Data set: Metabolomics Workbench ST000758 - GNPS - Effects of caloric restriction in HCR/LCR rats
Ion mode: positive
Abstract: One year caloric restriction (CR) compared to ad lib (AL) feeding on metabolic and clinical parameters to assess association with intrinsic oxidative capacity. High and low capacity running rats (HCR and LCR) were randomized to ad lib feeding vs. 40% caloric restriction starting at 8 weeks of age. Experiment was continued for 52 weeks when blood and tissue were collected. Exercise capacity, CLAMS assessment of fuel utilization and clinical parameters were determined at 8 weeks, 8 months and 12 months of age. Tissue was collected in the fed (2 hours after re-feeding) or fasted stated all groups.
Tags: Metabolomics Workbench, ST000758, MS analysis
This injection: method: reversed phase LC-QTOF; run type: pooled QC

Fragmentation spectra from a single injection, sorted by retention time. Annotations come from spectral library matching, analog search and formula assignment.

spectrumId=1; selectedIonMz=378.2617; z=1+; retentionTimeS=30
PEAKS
m=105.072;h=16,
m=117.071;h=19,
m=119.086;h=16 [C9H11+],
m=121.101;h=14 [C9H13+],
m=129.069;h=21 [C10H9+],
m=131.086;h=34 [C10H11+],
m=141.070;h=20 [C11H9+],
m=143.087;h=21,
m=145.102;h=20 [C11H13+],
m=155.086;h=14 [C12H11+],
m=157.100;h=17,
m=169.100;h=25,
m=171.116;h=21 [C13H15+],
m=181.102;h=18 [C14H13+ (C8H23NO4 lost)],
m=183.115;h=22,
m=195.116;h=18 [C15H15+ (C7H21NO4 lost)],
m=199.146;h=14,
m=211.146;h=18,
m=227.179;h=18,
m=289.195;h=14 [C22H25+ (H11NO4 lost)],
m=325.216;h=100 [C22H29O2+ (2 H2O + NH3 lost)],
m=343.226;h=25 [C22H31O3+ (H2O + NH3 lost)]
C22H32O4, [M+NH4]+: Iloprost or an isomer (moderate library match). CC#CCC(C)C(O)C=CC1C(O)CC2CC(=CCCCC(=O)O)CC21

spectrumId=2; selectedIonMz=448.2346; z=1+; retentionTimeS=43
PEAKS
m=133.065;h=100 [C9H9O+],
m=151.076;h=4 [C9H11O2+],
m=274.227;h=9,
m=279.123;h=22 [C15H19O5+ (C9H15NO2 lost)],
m=297.133;h=88 [C15H21O6+ (C9H13NO lost)],
m=392.108;h=4,
m=395.294;h=9,
m=413.197;h=5 [C24H29O6+ (H2O + NH3 lost)],
m=431.206;h=66 [C24H31O7+ (NH3 lost)],
m=431.314;h=34
Ion C24H34NO7+, likely [M+NH4]+ of C24H30O7; structure open. Estimated probability 0.95.

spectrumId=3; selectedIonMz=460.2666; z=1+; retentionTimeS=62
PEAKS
m=107.085;h=3 [C8H11+],
m=119.085;h=47 [C9H11+],
m=133.064;h=10 [C9H9O+],
m=135.080;h=24 [C9H11O+],
m=157.101;h=4 [C12H13+],
m=159.115;h=10,
m=177.126;h=8,
m=185.097;h=3 [C13H13O+],
m=187.113;h=10 [C13H15O+],
m=233.117;h=4 [C14H17O3+],
m=249.110;h=18,
m=275.164;h=6 [C17H23O3+ (C9H15NO3 lost)],
m=281.135;h=7,
m=291.163;h=4,
m=309.169;h=35 [C17H25O5+ (C9H13NO lost)],
m=337.174;h=3,
m=383.188;h=10 [C23H27O5+ (C3H11NO lost)],
m=415.209;h=30 [C24H31O6+ (C2H7N lost)],
m=425.230;h=73 [C26H33O5+ (H2O + NH3 lost)],
m=443.208;h=6,
m=443.235;h=14,
m=460.266;h=100 [C26H38NO6+ (precursor)]
Ion C26H38NO6+, likely [M+NH4]+ of C26H34O6; structure open. Estimated probability 0.93.

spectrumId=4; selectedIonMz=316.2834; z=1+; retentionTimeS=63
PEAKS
m=57.074;h=6,
m=71.087;h=6,
m=81.071;h=5 [C6H9+],
m=95.087;h=5 [C7H11+],
m=97.101;h=5 [C7H13+],
m=111.117;h=4 [C8H15+],
m=123.117;h=5 [C9H15+ (C9H23NO3 lost)],
m=141.128;h=5,
m=147.116;h=5 [C11H15+ (C7H23NO3 lost)],
m=155.143;h=6,
m=235.243;h=5 [C17H31+ (CH7NO3 lost)],
m=245.226;h=15 [C18H29+ (H9NO3 lost)],
m=253.250;h=9,
m=263.237;h=19 [C18H31O+ (2 H2O + NH3 lost)],
m=281.247;h=95 [C18H33O2+ (H2O + NH3 lost)],
m=299.257;h=100 [C18H35O3+ (NH3 lost)],
m=316.286;h=7 [C18H38NO3+ (precursor)]
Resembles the [M+NH4]+ spectrum of Nephromopsic acid (CCCCCCCCCCCCCC1OC(=O)C(C)C1C(=O)O, m/z 344.2795); the precursor differs by -CO. Ion C18H38NO3+, neutral C18H34O3. The scaffold is a hypothesis.

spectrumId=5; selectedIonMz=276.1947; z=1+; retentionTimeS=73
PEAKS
m=228.138;h=5 [C15H18NO+ (C2H8O lost)],
m=242.153;h=22 [C16H20NO+ (CH6O lost)],
m=243.161;h=16 [C16H21NO+•],
m=258.185;h=100 [C17H24NO+ (H2O lost)],
m=276.196;h=71 [C17H26NO2+ (precursor)]
Ion C17H26NO2+, likely [M+H]+ of C17H25NO2; structure open. Estimated probability 0.92.

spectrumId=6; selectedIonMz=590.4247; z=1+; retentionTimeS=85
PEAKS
m=89.060;h=1,
m=133.085;h=4,
m=165.092;h=1 [C10H13O2+],
m=177.113;h=2,
m=247.207;h=2 [C17H27O+],
m=291.231;h=7 [C19H31O2+],
m=334.210;h=2,
m=335.255;h=2,
m=447.259;h=4 [C22H39O9+ (C9H21N lost)],
m=531.250;h=6,
m=573.397;h=28 [C31H57O9+ (NH3 lost)],
m=590.424;h=100 [C31H60NO9+ (precursor)]
Ion C31H60NO9+, likely [M+NH4]+ of C31H56O9; structure open. Likely class: Phenol ethers. Estimated probability 0.94.
Candidates for C31H56O9 [M+NH4]+, with the chance of each: CCCCCCCCCc1ccc(OCCOCCOCCOCCOCCOCCOCCOCCO)cc1 43%; CCCCCCC(C)(C)c1ccc(OCCOCCOCCOCCOCCOCCOCCOCCO)cc1 11%; CCCCC(CCCC)c1ccc(OCCOCCOCCOCCOCCOCCOCCOCCO)cc1 4%; CCC(C)CCC(CC)c1ccc(OCCOCCOCCOCCOCCOCCOCCOCCO)cc1 4%; other 38%

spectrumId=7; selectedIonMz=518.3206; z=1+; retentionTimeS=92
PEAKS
m=104.107;h=4 [C5H14NO+],
m=146.981;h=6 [C2H5NaO4P+],
m=313.273;h=10 [C19H37O3+],
m=459.248;h=56 [C21H41NaO7P+ (C3H9N lost)],
m=518.320;h=100 [C24H50NNaO7P+ (precursor)]
The ion is C24H50NNaO7P+. Likely class: Glycerophospholipids. Estimated probability 1.00.

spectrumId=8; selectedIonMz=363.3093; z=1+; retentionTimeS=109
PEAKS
m=59.063;h=5,
m=89.061;h=16,
m=133.085;h=28,
m=177.115;h=6,
m=195.121;h=100 [C8H19O5+ (C12H24 lost)],
m=242.228;h=4,
m=275.250;h=7,
m=303.214;h=50,
m=303.243;h=9,
m=321.238;h=17,
m=321.254;h=5,
m=345.315;h=10
Ion C20H43O5+, likely [M+H]+ of C20H42O5; structure open. Likely class: Organooxygen compounds. Estimated probability 0.90.
Candidates for C20H42O5 [M+H]+, with the chance of each: 3,6,9,12-Tetraoxatetracosan-1-ol, CCCCCCCCCCCCOCCOCCOCCOCCO 48%; other 52%

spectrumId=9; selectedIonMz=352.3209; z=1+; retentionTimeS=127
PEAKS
m=67.055;h=4 [C5H7+],
m=81.070;h=6 [C6H9+],
m=95.086;h=5 [C7H11+],
m=109.102;h=3 [C8H13+],
m=123.116;h=4 [C9H15+],
m=307.299;h=4 [C21H39O+ (CH3NO lost)],
m=317.283;h=10 [C22H37O+ (H2O + NH3 lost)],
m=335.295;h=70 [C22H39O2+ (NH3 lost)],
m=352.323;h=100 [C22H42NO2+ (precursor)]
The ion is C22H42NO2+. Estimated probability 0.99.

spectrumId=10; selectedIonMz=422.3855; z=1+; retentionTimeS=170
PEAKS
m=89.062;h=10,
m=133.088;h=10,
m=151.099;h=16,
m=319.285;h=100 [C18H39O4+ (C5H13NO lost)],
m=387.324;h=5,
m=405.360;h=37 [C23H49O5+ (NH3 lost)],
m=422.382;h=30 [C23H52NO5+ (precursor)]
Ion C23H52NO5+, likely [M+NH4]+ of C23H48O5; structure open. Likely class: Organooxygen compounds. Estimated probability 0.97.

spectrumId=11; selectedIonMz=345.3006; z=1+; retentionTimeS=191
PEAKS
m=57.073;h=5,
m=71.087;h=6,
m=81.070;h=5 [C6H9+],
m=95.085;h=6 [C7H11+],
m=111.117;h=5 [C8H15+],
m=253.251;h=31 [C17H33O+ (C3H8O3 lost)],
m=271.260;h=6,
m=327.288;h=100 [C20H39O3+ (H2O lost)],
m=328.081;h=11,
m=345.299;h=21 [C20H41O4+ (precursor)]
The ion is C20H41O4+. Likely class: Glycerolipids. Estimated probability 1.00.

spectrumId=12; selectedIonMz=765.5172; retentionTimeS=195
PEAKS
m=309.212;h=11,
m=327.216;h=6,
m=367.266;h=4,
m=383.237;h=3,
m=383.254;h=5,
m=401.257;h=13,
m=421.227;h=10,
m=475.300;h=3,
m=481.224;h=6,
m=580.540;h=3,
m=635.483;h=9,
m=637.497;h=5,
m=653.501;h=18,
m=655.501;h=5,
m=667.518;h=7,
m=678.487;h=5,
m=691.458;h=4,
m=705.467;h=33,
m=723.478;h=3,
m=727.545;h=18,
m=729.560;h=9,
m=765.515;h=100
Not annotated.

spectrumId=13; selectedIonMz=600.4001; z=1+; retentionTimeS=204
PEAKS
m=104.106;h=3,
m=146.982;h=2 [C2H5NaO4P+],
m=177.091;h=17 [C11H13O2+],
m=415.232;h=5,
m=415.260;h=2,
m=541.326;h=20 [C27H51NaO7P+ (C3H9N lost)],
m=565.403;h=2,
m=583.392;h=4,
m=600.401;h=100 [C30H60NNaO7P+ (precursor)]
[M+Na]+ of LPC 22:1, C30H60NO7P. Estimated probability 0.91.

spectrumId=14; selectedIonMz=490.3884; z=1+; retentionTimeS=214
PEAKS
m=83.087;h=5,
m=100.113;h=50 [C6H14N+],
m=125.002;h=3,
m=149.022;h=2 [C8H5O3+],
m=332.294;h=4 [C22H38NO+ (C8H14O3 lost)],
m=371.245;h=14,
m=393.338;h=5 [C25H45O3+ (C5H7NO lost)],
m=416.260;h=5,
m=455.351;h=7 [C30H47O3+ (H2O + NH3 lost)],
m=473.142;h=4,
m=473.271;h=3,
m=490.393;h=100 [C30H52NO4+ (precursor)]
Ion C30H52NO4+, likely [M+H]+ of C30H51NO4; structure open. Likely class: Steroids and steroid derivatives. Estimated probability 0.92.

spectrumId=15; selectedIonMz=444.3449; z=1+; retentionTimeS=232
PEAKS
m=203.069;h=54 [C12H11O3+],
m=221.154;h=100 [C14H21O2+],
m=259.133;h=34 [C16H19O3+ (C12H27N lost)],
m=315.196;h=29 [C20H27O3+ (C8H19N lost)],
m=371.253;h=22,
m=427.319;h=78 [C28H43O3+ (NH3 lost)],
m=444.344;h=13 [C28H46NO3+ (precursor)]
The ion is C28H46NO3+. Estimated probability 0.97.

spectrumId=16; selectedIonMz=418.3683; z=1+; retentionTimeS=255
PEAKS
m=253.193;h=5,
m=313.286;h=5,
m=325.311;h=4 [C21H41O2+ (C6H7N lost)],
m=355.335;h=6 [C26H43+ (CH5NO2 lost)],
m=365.322;h=25 [C27H41+ (2 H2O + NH3 lost)],
m=383.329;h=50 [C27H43O+ (H2O + NH3 lost)],
m=401.340;h=100 [C27H45O2+ (NH3 lost)],
m=418.368;h=31 [C27H48NO2+ (precursor)]
The ion is C27H48NO2+. Likely class: Steroids and steroid derivatives. Estimated probability 1.00.

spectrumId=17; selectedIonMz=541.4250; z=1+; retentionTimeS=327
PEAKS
m=257.223;h=5,
m=369.351;h=100 [C27H45+ (C8H12O4 lost)],
m=383.332;h=16 [C27H43O+ (C8H14O3 lost)]
The ion is C35H57O4+. Likely class: Steroids and steroid derivatives. Estimated probability 0.98.

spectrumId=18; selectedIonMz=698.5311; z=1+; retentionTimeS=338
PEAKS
m=161.141;h=5,
m=189.132;h=5,
m=262.254;h=16 [C18H32N+],
m=309.232;h=6,
m=312.107;h=5,
m=330.129;h=11,
m=337.272;h=95 [C21H37O3+],
m=361.274;h=7 [C23H37O3+],
m=369.351;h=20 [C27H45+],
m=383.267;h=6,
m=383.338;h=4,
m=638.151;h=6,
m=645.488;h=23 [C43H65O4+ (2 H2O + NH3 lost)],
m=645.513;h=9,
m=645.559;h=6,
m=662.559;h=6,
m=662.609;h=7,
m=663.501;h=100 [C43H67O5+ (H2O + NH3 lost)],
m=680.530;h=37 [C43H70NO5+ (H2O lost)],
m=680.565;h=11,
m=680.599;h=17,
m=698.533;h=88 [C43H72NO6+ (precursor)]
The ion is C43H72NO6+. Likely class: Glycerolipids. Estimated probability 0.92.

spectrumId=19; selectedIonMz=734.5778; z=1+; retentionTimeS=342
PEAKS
m=184.073;h=10,
m=282.279;h=7 [C18H36NO+],
m=369.350;h=6 [C27H45+],
m=383.329;h=14 [C27H43O+],
m=384.333;h=5,
m=536.499;h=7,
m=554.511;h=48 [C34H68NO4+ (C6H12O6 lost)],
m=572.524;h=100 [C34H70NO5+ (C6H10O5 lost)],
m=717.537;h=5
Ion C40H80NO10+, likely [M+H]+ of C40H79NO10; structure open. Likely class: Sphingolipids. Estimated probability 0.98.

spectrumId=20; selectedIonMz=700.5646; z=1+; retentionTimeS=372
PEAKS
m=264.268;h=40 [C18H34N+],
m=282.279;h=5 [C18H36NO+],
m=502.498;h=11 [C34H64NO+ (C6H15O5P lost)],
m=520.507;h=48 [C34H66NO2+ (C6H13O4P lost)],
m=538.519;h=7 [C34H68NO3+ (C6H11O3P lost)],
m=665.511;h=6,
m=682.558;h=100 [C40H77NO5P+ (H2O lost)],
m=683.477;h=23,
m=700.571;h=48 [C40H79NO6P+ (precursor)]
C40H79NO6P+ fits the precursor and fragments; [M+H]+ of C40H78NO6P. Structure not assigned.

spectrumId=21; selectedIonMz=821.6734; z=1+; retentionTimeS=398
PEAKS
m=184.074;h=21 [C5H15NO4P+],
m=579.533;h=4 [C37H71O4+],
m=734.566;h=100 [C40H81NO8P+ (C5H13N lost)],
m=763.602;h=5
The ion is C45H94N2O8P+. Estimated probability 0.97.

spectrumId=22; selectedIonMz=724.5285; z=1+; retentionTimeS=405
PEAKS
m=266.284;h=2 [C18H36N+],
m=279.265;h=2,
m=330.273;h=2,
m=361.272;h=37 [C23H37O3+],
m=364.259;h=17 [C22H36O4+•],
m=369.349;h=4,
m=484.270;h=2,
m=583.510;h=10 [C39H67O3+ (C2H8NO4P lost)],
m=689.553;h=3,
m=706.519;h=4 [C41H73NO6P+ (H2O lost)],
m=724.524;h=100 [C41H75NO7P+ (precursor)]
The ion is C41H75NO7P+. Likely class: Glycerophospholipids. Estimated probability 1.00.

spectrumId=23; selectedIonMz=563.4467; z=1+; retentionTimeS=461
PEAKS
m=81.072;h=5,
m=135.123;h=10,
m=229.203;h=8,
m=233.231;h=6,
m=247.241;h=5 [C18H31+],
m=257.219;h=4,
m=369.352;h=100 [C27H45+ (C11H14O3 lost)],
m=370.354;h=6,
m=563.447;h=25 [C38H59O3+ (precursor)]
The ion is C38H59O3+. Another ion of the same compound would help confirm this. Estimated probability 0.91.

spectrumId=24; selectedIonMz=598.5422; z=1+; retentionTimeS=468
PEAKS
m=299.258;h=12 [C18H35O3+],
m=313.273;h=5 [C19H37O3+],
m=325.274;h=4 [C20H37O3+],
m=339.289;h=13 [C21H39O3+],
m=369.352;h=6,
m=563.502;h=100 [C36H67O4+ (H2O + NH3 lost)],
m=581.511;h=5 [C36H69O5+ (NH3 lost)],
m=598.540;h=20 [C36H72NO5+ (precursor)]
Ion C36H72NO5+, likely [M+NH4]+ of C36H68O5; structure open. Likely class: Glycerolipids. Estimated probability 1.00.

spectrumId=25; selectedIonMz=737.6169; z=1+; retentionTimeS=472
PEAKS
m=315.196;h=4 [C20H27O3+],
m=333.207;h=7 [C20H29O4+],
m=334.211;h=5,
m=351.214;h=6,
m=369.212;h=6,
m=369.352;h=60 [C27H45+],
m=370.355;h=100,
m=439.344;h=5,
m=440.345;h=11,
m=463.342;h=11 [C31H45NO2+•],
m=464.347;h=18,
m=576.506;h=19 [C39H64N2O+•],
m=702.552;h=18,
m=720.564;h=10
The ion is C47H81N2O4+. Another ion of the same compound would help confirm this. Estimated probability 0.91.
